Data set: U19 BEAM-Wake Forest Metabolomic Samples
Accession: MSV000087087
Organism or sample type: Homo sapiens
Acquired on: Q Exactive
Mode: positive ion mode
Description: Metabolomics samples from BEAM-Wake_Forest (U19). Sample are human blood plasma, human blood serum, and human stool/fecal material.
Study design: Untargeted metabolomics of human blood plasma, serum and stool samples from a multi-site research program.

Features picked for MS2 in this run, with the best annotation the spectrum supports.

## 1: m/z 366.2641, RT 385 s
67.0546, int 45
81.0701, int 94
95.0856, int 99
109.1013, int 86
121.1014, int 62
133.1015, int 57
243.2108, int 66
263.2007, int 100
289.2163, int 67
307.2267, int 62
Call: The ion is C21H36NO4+.
Assigned peaks: 67.0546 C5H7+; 81.0701 C6H9+; 95.0856 C7H11+; 109.1013 C8H13+; 121.1014 C9H13+; 133.1015 C10H13+; 243.2108 C18H27+; 263.2007 C17H27O2+; 289.2163 C19H29O2+; 307.2267 C19H31O3+

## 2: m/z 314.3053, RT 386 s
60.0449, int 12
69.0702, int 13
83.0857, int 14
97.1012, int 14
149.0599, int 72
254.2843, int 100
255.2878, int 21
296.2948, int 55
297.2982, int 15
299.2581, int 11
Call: Ion C19H40NO2+, likely [M+H]+ of C19H39NO2; structure open.
Assigned peaks: 60.0449 C2H6NO+; 69.0702 C5H9+; 83.0857 C6H11+; 97.1012 C7H13+; 254.2843 C17H36N+; 296.2948 C19H38NO+

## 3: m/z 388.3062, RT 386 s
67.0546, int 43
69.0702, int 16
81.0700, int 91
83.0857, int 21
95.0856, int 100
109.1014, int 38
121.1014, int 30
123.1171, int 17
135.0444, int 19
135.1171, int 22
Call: The ion is C21H42NO5+. Likely class: Fatty Acyls.
Assigned peaks: 67.0546 C5H7+; 69.0702 C5H9+; 81.0700 C6H9+; 83.0857 C6H11+; 95.0856 C7H11+; 109.1014 C8H13+; 121.1014 C9H13+; 123.1171 C9H15+; 135.0444 C8H7O2+; 135.1171 C10H15+

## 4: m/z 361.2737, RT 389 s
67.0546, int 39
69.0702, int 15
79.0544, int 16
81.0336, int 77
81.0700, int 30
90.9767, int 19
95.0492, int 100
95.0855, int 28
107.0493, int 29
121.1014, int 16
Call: The ion is C23H37O3+.
Assigned peaks: 67.0546 C5H7+; 69.0702 C5H9+; 79.0544 C6H7+; 81.0336 C5H5O+; 81.0700 C6H9+; 95.0492 C6H7O+; 95.0855 C7H11+; 107.0493 C7H7O+; 121.1014 C9H13+

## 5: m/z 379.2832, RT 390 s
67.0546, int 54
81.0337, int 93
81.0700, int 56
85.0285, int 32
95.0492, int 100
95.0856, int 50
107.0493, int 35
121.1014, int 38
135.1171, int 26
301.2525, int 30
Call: Ion formula probably C23H39O4+.
Assigned peaks: 67.0546 C5H7+; 81.0337 C5H5O+; 81.0700 C6H9+; 85.0285 C4H5O2+; 95.0492 C6H7O+; 95.0856 C7H11+; 107.0493 C7H7O+; 121.1014 C9H13+; 135.1171 C10H15+; 301.2525 C21H33O+
Candidates for C23H38O4 [M+H]+, with the chance of each: 20% Persenone A, CCCCCC=CCC=CCCCCCC=CC(=O)CC(O)COC(C)=O; 80% other

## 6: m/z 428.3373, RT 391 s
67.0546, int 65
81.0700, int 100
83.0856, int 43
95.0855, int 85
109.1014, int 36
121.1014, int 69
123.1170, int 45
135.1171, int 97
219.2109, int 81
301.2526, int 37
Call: The ion is C24H46NO5+.
Assigned peaks: 67.0546 C5H7+; 81.0700 C6H9+; 83.0856 C6H11+; 95.0855 C7H11+; 109.1014 C8H13+; 121.1014 C9H13+; 123.1170 C9H15+; 135.1171 C10H15+; 219.2109 C16H27+; 301.2526 C21H33O+

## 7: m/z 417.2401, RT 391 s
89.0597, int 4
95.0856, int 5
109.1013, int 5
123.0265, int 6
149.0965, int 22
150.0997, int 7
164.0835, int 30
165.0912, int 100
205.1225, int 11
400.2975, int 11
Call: The ion is C26H34NaO3+. Another ion of the same compound would help confirm this.
Assigned peaks: 95.0856 C7H11+; 109.1013 C8H13+; 149.0965 C10H13O+; 164.0835 C10H12O2+•; 165.0912 C10H13O2+; 205.1225 C13H17O2+

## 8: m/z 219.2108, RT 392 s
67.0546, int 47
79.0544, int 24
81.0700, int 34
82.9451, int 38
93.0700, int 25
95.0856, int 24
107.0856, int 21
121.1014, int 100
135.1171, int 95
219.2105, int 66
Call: The ion is C16H27+.
Assigned peaks: 67.0546 C5H7+; 79.0544 C6H7+; 81.0700 C6H9+; 93.0700 C7H9+; 95.0856 C7H11+; 107.0856 C8H11+; 121.1014 C9H13+; 135.1171 C10H15+; 219.2105 precursor

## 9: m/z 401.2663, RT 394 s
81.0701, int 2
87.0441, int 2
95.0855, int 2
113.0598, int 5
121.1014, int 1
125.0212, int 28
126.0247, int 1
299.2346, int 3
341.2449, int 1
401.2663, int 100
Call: Ion C23H38NaO4+, likely [M+Na]+ of C23H38O4; structure open.
Assigned peaks: 81.0701 C6H9+; 87.0441 C4H7O2+; 95.0855 C7H11+; 113.0598 C6H9O2+; 121.1014 C9H13+; 125.0212 C4H6NaO3+; 299.2346 C19H32NaO+; 401.2663 precursor
Candidates for C23H38O4 [M+Na]+, with the chance of each: 11% Persenone A, CCCCCC=CCC=CCCCCCC=CC(=O)CC(O)COC(C)=O; 8% CCC=CC=CC=CCCCCCCCCC1(C)CC(C)(CC(=O)O)OO1; 81% other

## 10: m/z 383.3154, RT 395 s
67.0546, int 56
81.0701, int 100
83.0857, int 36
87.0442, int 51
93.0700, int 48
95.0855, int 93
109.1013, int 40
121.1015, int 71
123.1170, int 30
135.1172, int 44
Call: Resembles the [M+H]+ spectrum of MG 18:3 (m/z 353.2686); the precursor differs by +C2H6. Formula C23H42O4, [M+H]+. The scaffold is a hypothesis.
Assigned peaks: 67.0546 C5H7+; 81.0701 C6H9+; 83.0857 C6H11+; 93.0700 C7H9+; 95.0855 C7H11+; 109.1013 C8H13+; 121.1015 C9H13+; 123.1170 C9H15+; 135.1172 C10H15+

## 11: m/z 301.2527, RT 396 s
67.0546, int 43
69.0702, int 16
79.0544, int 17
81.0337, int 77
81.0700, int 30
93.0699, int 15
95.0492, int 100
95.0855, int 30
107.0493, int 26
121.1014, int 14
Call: The ion is C21H33O+.
Assigned peaks: 67.0546 C5H7+; 69.0702 C5H9+; 79.0544 C6H7+; 81.0337 C5H5O+; 81.0700 C6H9+; 93.0699 C7H9+; 95.0492 C6H7O+; 95.0855 C7H11+; 107.0493 C7H7O+; 121.1014 C9H13+
Candidates, with the chance of each: 44% 2-[(1E,8Z,11Z)-heptadeca-1,8,11-trienyl]furan, CCCCCC=CCC=CCCCCCC=Cc1ccco1 as [M+H]+; 9% 1,4-Epoxy-16-hydroxyheneicos-1,3,12,14-tetraene, CCCCCC(O)C=CC=CCCCCCCCc1ccco1 as [M+H-H2O]+; 47% other

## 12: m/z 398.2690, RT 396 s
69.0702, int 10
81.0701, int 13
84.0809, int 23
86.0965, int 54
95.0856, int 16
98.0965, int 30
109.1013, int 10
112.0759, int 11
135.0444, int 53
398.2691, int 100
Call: The ion is C25H36NO3+. Likely class: Benzodioxoles.
Assigned peaks: 69.0702 C5H9+; 81.0701 C6H9+; 84.0809 C5H10N+; 86.0965 C5H12N+; 95.0856 C7H11+; 98.0965 C6H12N+; 109.1013 C8H13+; 112.0759 C6H10NO+; 135.0444 C8H7O2+; 398.2691 precursor
